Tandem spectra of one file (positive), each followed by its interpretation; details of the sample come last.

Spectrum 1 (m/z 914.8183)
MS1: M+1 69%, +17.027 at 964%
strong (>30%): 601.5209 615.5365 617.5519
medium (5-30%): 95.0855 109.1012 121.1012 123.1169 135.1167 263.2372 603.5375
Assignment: Level 3: TG 55:4 | C58H104O6 | [M+NH4]+. RT = 12.8 min Collision energy 35.
Peak formulas, by exact mass: 95.0855 C7H11+ | 109.1012 C8H13+ | 121.1012 C9H13+ | 123.1169 C9H15+ | 135.1167 C10H15+ | 263.2372 C18H31O+ | 601.5209 C39H69O4+ | 615.5365 C40H71O4+ | 617.5519 C40H73O4+

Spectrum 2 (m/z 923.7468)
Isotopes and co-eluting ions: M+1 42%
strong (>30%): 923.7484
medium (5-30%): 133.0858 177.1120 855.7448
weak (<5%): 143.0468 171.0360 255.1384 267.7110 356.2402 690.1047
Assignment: Tentative composition C57H104KO6+. RT = 12.8 min Collision energy 35.
Peak formulas, by exact mass: 143.0468 C5H12KO2+ | 255.1384 C17H19O2+ | 855.7448 C55H99O6+ (C2H5K lost) | 923.7484 C57H104KO6+ precursor

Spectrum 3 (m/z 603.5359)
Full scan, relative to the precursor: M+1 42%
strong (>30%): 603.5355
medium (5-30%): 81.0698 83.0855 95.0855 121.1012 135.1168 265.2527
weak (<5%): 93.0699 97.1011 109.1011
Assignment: Composition C39H71O4+; not identified further. Class: Glycerolipids. (p = 1.00). RT = 12.8 min Collision energy 35.
Peak formulas, by exact mass: 81.0698 C6H9+ | 83.0855 C6H11+ | 93.0699 C7H9+ | 95.0855 C7H11+ | 97.1011 C7H13+ | 109.1011 C8H13+ | 121.1012 C9H13+ | 135.1168 C10H15+ | 265.2527 C18H33O+ | 603.5355 C39H71O4+ precursor

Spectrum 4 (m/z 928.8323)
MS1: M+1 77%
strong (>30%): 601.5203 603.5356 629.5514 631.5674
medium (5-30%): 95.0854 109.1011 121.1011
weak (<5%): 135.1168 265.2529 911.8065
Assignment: [M+NH4]+ of TG 56:4, C59H106O6 (rule-based lipid annotation). RT = 12.9 min Collision energy 35.
Peak formulas, by exact mass: 95.0854 C7H11+ | 109.1011 C8H13+ | 121.1011 C9H13+ | 135.1168 C10H15+ | 265.2529 C18H33O+ | 601.5203 C39H69O4+ | 603.5356 C39H71O4+ | 629.5514 C41H73O4+ | 631.5674 C41H75O4+

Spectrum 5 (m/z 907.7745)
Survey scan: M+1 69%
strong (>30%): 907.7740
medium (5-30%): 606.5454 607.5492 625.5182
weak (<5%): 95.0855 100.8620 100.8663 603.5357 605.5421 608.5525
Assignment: Ion C57H104NaO6+, likely [M+Na]+ of C57H104O6; structure open. Class: Glycerolipids. (p = 0.97). RT = 12.9 min Collision energy 35.
Peak formulas, by exact mass: 95.0855 C7H11+ | 603.5357 C39H71O4+ | 907.7740 C57H104NaO6+ precursor

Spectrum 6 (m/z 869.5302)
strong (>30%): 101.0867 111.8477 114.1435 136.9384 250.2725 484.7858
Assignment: Not annotated. RT = 12.9 min Collision energy 35.

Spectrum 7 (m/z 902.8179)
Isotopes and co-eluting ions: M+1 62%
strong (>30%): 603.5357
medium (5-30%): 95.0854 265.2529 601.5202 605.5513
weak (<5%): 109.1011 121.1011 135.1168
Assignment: Lipid: TG 54:3 (C57H104O6, [M+NH4]+). Only the total of carbons and double bonds is known. RT = 12.9 min Collision energy 35.
Peak formulas, by exact mass: 95.0854 C7H11+ | 265.2529 C18H33O+ | 601.5202 C39H69O4+ | 603.5357 C39H71O4+ | 605.5513 C39H73O4+

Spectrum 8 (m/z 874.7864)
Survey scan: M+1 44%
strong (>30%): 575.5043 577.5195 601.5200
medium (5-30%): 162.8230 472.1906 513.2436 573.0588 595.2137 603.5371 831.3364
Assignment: [M+NH4]+ of TG 52:3, C55H100O6 (rule-based lipid annotation). Sum composition; the individual chains are not resolved. RT = 12.9 min Collision energy 35.
Peak formulas, by exact mass: 575.5043 C37H67O4+ | 577.5195 C37H69O4+ | 601.5200 C39H69O4+ | 603.5371 C39H71O4+

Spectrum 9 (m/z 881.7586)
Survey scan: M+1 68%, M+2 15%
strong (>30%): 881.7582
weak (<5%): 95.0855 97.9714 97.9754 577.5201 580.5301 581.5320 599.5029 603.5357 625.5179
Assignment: Ion C55H102NaO6+, likely [M+Na]+ of C55H102O6; structure open. Class: Glycerolipids. (p = 0.90). RT = 13.0 min Collision energy 35.
Peak formulas, by exact mass: 95.0855 C7H11+ | 577.5201 C37H69O4+ | 603.5357 C39H71O4+ | 625.5179 C39H70NaO4+ | 881.7582 C55H102NaO6+ precursor

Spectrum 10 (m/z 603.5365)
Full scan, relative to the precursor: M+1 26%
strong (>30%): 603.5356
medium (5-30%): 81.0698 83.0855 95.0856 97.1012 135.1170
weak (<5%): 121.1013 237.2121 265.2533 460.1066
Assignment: Ion C39H71O4+, likely [M+H-H2O]+ of C39H72O5; structure open. Class: Glycerolipids. (p = 0.93). RT = 13.0 min Collision energy 35.
Peak formulas, by exact mass: 81.0698 C6H9+ | 83.0855 C6H11+ | 95.0856 C7H11+ | 97.1012 C7H13+ | 121.1013 C9H13+ | 135.1170 C10H15+ | 265.2533 C18H33O+ | 603.5356 C39H71O4+ precursor

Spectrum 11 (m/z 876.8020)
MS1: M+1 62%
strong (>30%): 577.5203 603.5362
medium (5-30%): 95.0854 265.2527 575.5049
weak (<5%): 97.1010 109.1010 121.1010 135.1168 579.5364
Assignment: [M+NH4]+ of TG 52:2, C55H102O6 (rule-based lipid annotation). Only the total of carbons and double bonds is known. RT = 13.0 min Collision energy 35.
Peak formulas, by exact mass: 95.0854 C7H11+ | 109.1010 C8H13+ | 121.1010 C9H13+ | 265.2527 C18H33O+ | 575.5049 C37H67O4+ | 577.5203 C37H69O4+ | 603.5362 C39H71O4+

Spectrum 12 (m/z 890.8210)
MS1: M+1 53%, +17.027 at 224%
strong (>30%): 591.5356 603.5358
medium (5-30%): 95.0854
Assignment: Lipid: TG 53:2 (C56H104O6, [M+NH4]+). RT = 13.0 min Collision energy 35.
Peak formulas, by exact mass: 95.0854 C7H11+ | 591.5356 C38H71O4+ | 603.5358 C39H71O4+

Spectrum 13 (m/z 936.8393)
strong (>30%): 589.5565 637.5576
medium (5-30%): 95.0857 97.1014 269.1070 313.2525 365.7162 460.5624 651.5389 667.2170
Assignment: Ion C61H110NO5+, likely [M+NH4]+ of C61H106O5; structure open. Class: Glycerolipids. (p = 1.00). RT = 13.0 min Collision energy 35.
Peak formulas, by exact mass: 95.0857 C7H11+ | 97.1014 C7H13+ | 313.2525 C22H33O+ | 589.5565 C39H73O3+ | 637.5576 C43H73O3+

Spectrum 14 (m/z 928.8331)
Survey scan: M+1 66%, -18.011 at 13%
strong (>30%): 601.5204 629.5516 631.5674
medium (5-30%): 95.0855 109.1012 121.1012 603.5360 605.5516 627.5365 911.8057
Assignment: triacylglycerol; TG 56:4; C59H106O6; [M+NH4]+. Sum composition; the individual chains are not resolved. RT = 13.0 min Collision energy 35.
Peak formulas, by exact mass: 95.0855 C7H11+ | 109.1012 C8H13+ | 121.1012 C9H13+ | 601.5204 C39H69O4+ | 603.5360 C39H71O4+ | 605.5516 C39H73O4+ | 627.5365 C41H71O4+ | 629.5516 C41H73O4+ | 631.5674 C41H75O4+ | 911.8057 C59H107O6+ (NH3 lost)

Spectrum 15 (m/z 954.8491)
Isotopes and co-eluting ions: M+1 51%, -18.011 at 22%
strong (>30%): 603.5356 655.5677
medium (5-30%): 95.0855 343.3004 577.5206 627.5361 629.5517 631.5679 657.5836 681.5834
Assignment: triacylglycerol; TG 58:5; C61H108O6; [M+NH4]+. Only the total of carbons and double bonds is known. RT = 13.0 min Collision energy 35.
Peak formulas, by exact mass: 95.0855 C7H11+ | 343.3004 C24H39O+ | 577.5206 C37H69O4+ | 603.5356 C39H71O4+ | 627.5361 C41H71O4+ | 629.5517 C41H73O4+ | 631.5679 C41H75O4+ | 655.5677 C43H75O4+ | 657.5836 C43H77O4+ | 681.5834 C45H77O4+

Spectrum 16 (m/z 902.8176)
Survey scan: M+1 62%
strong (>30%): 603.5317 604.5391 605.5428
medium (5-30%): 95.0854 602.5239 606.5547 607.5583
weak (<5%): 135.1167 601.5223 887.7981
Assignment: triacylglycerol; TG 54:3; C57H104O6; [M+NH4]+. RT = 13.0 min Collision energy 35.
Peak formulas, by exact mass: 95.0854 C7H11+ | 135.1167 C10H15+

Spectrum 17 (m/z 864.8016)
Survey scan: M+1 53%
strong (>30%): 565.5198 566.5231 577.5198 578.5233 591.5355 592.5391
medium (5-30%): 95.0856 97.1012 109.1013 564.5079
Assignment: Level 3: TG 51:1 | C54H102O6 | [M+NH4]+. RT = 13.0 min Collision energy 35.
Peak formulas, by exact mass: 95.0856 C7H11+ | 97.1012 C7H13+ | 109.1013 C8H13+ | 565.5198 C36H69O4+ | 577.5198 C37H69O4+ | 591.5355 C38H71O4+

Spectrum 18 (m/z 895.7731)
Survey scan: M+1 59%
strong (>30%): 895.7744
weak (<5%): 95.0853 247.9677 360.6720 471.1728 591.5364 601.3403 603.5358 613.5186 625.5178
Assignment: Ion C56H104NaO6+, likely [M+Na]+ of C56H104O6; structure open. Class: Glycerolipids. (p = 0.94). RT = 13.0 min Collision energy 35.
Peak formulas, by exact mass: 95.0853 C7H11+ | 591.5364 C38H71O4+ | 603.5358 C39H71O4+ | 625.5178 C39H70NaO4+ | 895.7744 C56H104NaO6+ precursor

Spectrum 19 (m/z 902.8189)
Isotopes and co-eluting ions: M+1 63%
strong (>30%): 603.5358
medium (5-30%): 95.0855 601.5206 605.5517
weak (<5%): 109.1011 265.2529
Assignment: Lipid: TG 54:3 (C57H104O6, [M+NH4]+). RT = 13.0 min Collision energy 35.
Peak formulas, by exact mass: 95.0855 C7H11+ | 601.5206 C39H69O4+ | 603.5358 C39H71O4+ | 605.5517 C39H73O4+

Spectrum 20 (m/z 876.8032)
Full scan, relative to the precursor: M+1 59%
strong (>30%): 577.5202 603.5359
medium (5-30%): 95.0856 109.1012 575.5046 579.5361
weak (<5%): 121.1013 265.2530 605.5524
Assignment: Lipid: TG 52:2 (C55H102O6, [M+NH4]+). Only the total of carbons and double bonds is known. RT = 13.0 min Collision energy 35.
Peak formulas, by exact mass: 95.0856 C7H11+ | 109.1012 C8H13+ | 121.1013 C9H13+ | 265.2530 C18H33O+ | 575.5046 C37H67O4+ | 577.5202 C37H69O4+ | 579.5361 C37H71O4+ | 603.5359 C39H71O4+ | 605.5524 C39H73O4+

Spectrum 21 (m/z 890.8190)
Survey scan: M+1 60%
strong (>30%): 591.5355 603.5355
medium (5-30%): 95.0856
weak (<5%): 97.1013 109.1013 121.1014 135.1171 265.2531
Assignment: triacylglycerol; TG 53:2; C56H104O6; [M+NH4]+. Sum composition; the individual chains are not resolved. RT = 13.0 min Collision energy 35.
Peak formulas, by exact mass: 95.0856 C7H11+ | 109.1013 C8H13+ | 265.2531 C18H33O+ | 591.5355 C38H71O4+ | 603.5355 C39H71O4+

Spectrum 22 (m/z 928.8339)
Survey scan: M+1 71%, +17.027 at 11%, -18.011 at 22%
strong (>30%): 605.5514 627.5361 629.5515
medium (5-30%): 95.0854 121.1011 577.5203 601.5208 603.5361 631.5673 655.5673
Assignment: triacylglycerol; TG 56:4; C59H106O6; [M+NH4]+. RT = 13.0 min Collision energy 35.
Peak formulas, by exact mass: 95.0854 C7H11+ | 121.1011 C9H13+ | 577.5203 C37H69O4+ | 601.5208 C39H69O4+ | 603.5361 C39H71O4+ | 605.5514 C39H73O4+ | 627.5361 C41H71O4+ | 629.5515 C41H73O4+ | 631.5673 C41H75O4+ | 655.5673 C43H75O4+

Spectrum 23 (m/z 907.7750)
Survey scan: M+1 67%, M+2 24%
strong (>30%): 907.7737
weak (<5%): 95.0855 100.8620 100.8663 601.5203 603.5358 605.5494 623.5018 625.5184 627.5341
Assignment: Tentative composition C57H104NaO6+. RT = 13.0 min Collision energy 35.
Peak formulas, by exact mass: 95.0855 C7H11+ | 601.5203 C39H69O4+ | 603.5358 C39H71O4+ | 623.5018 C39H68NaO4+ | 907.7737 C57H104NaO6+ precursor

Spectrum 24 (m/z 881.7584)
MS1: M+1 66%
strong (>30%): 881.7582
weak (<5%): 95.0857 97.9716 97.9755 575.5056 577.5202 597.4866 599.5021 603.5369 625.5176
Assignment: Ion C55H102NaO6+, likely [M+Na]+ of C55H102O6; structure open. Class: Glycerolipids. (p = 0.93). RT = 13.0 min Collision energy 35.
Peak formulas, by exact mass: 95.0857 C7H11+ | 575.5056 C37H67O4+ | 577.5202 C37H69O4+ | 597.4866 C37H66NaO4+ | 603.5369 C39H71O4+ | 625.5176 C39H70NaO4+ | 881.7582 C55H102NaO6+ precursor

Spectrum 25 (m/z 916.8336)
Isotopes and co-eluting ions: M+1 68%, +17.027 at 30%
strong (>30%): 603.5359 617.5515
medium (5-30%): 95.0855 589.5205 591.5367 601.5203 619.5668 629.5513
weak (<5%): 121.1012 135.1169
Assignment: triacylglycerol; TG 55:3; C58H106O6; [M+NH4]+. Sum composition; the individual chains are not resolved. RT = 13.0 min Collision energy 35.
Peak formulas, by exact mass: 95.0855 C7H11+ | 121.1012 C9H13+ | 135.1169 C10H15+ | 589.5205 C38H69O4+ | 591.5367 C38H71O4+ | 601.5203 C39H69O4+ | 603.5359 C39H71O4+ | 617.5515 C40H73O4+ | 619.5668 C40H75O4+ | 629.5513 C41H73O4+

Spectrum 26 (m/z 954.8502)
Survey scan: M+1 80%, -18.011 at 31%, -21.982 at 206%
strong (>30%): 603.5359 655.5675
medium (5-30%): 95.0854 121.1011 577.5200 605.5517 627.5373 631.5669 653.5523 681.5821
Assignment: Ion C61H112NO6+, likely [M+NH4]+ of C61H108O6; structure open. (p = 0.91). RT = 13.1 min Collision energy 35.
Peak formulas, by exact mass: 95.0854 C7H11+ | 121.1011 C9H13+ | 577.5200 C37H69O4+ | 603.5359 C39H71O4+ | 605.5517 C39H73O4+ | 627.5373 C41H71O4+ | 631.5669 C41H75O4+ | 653.5523 C43H73O4+ | 655.5675 C43H75O4+ | 681.5821 C45H77O4+

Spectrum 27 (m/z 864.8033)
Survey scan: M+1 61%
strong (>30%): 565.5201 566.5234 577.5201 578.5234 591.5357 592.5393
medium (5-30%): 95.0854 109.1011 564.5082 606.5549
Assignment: Level 3: TG 51:1 | C54H102O6 | [M+NH4]+. RT = 13.1 min Collision energy 35.
Peak formulas, by exact mass: 95.0854 C7H11+ | 109.1011 C8H13+ | 565.5201 C36H69O4+ | 577.5201 C37H69O4+ | 591.5357 C38H71O4+

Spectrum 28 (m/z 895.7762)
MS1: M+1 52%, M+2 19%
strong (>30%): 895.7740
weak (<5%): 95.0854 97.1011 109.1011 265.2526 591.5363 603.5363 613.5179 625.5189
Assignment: Ion C56H104NaO6+, likely [M+Na]+ of C56H104O6; structure open. Class: Glycerolipids. (p = 0.99). RT = 13.1 min Collision energy 35.
Peak formulas, by exact mass: 95.0854 C7H11+ | 97.1011 C7H13+ | 109.1011 C8H13+ | 265.2526 C18H33O+ | 591.5363 C38H71O4+ | 603.5363 C39H71O4+ | 625.5189 C39H70NaO4+ | 895.7740 C56H104NaO6+ precursor

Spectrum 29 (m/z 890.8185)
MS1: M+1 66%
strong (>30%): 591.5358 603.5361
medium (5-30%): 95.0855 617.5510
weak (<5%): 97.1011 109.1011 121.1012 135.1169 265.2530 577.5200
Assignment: Lipid: TG 53:2 (C56H104O6, [M+NH4]+). RT = 13.1 min Collision energy 35.
Peak formulas, by exact mass: 95.0855 C7H11+ | 109.1011 C8H13+ | 265.2530 C18H33O+ | 591.5358 C38H71O4+ | 603.5361 C39H71O4+ | 617.5510 C40H73O4+

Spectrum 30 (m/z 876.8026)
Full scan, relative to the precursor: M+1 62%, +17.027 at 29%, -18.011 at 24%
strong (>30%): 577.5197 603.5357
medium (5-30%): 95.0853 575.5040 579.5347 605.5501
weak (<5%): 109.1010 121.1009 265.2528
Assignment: triacylglycerol; TG 52:2; C55H102O6; [M+NH4]+. Only the total of carbons and double bonds is known. RT = 13.1 min Collision energy 35.
Peak formulas, by exact mass: 95.0853 C7H11+ | 265.2528 C18H33O+ | 575.5040 C37H67O4+ | 577.5197 C37H69O4+ | 579.5347 C37H71O4+ | 603.5357 C39H71O4+ | 605.5501 C39H73O4+

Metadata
Organism: Homo sapiens
Acquired on: Obitrap ID-X Tribrid
Sample: clinical group: deceased body donor; method: reversed-phase C18, positive ESI, lipidomics; decomposition stage: Fresh; material: tibial bone; time: 2-10 days (fresh, pre-placement)
Dataset: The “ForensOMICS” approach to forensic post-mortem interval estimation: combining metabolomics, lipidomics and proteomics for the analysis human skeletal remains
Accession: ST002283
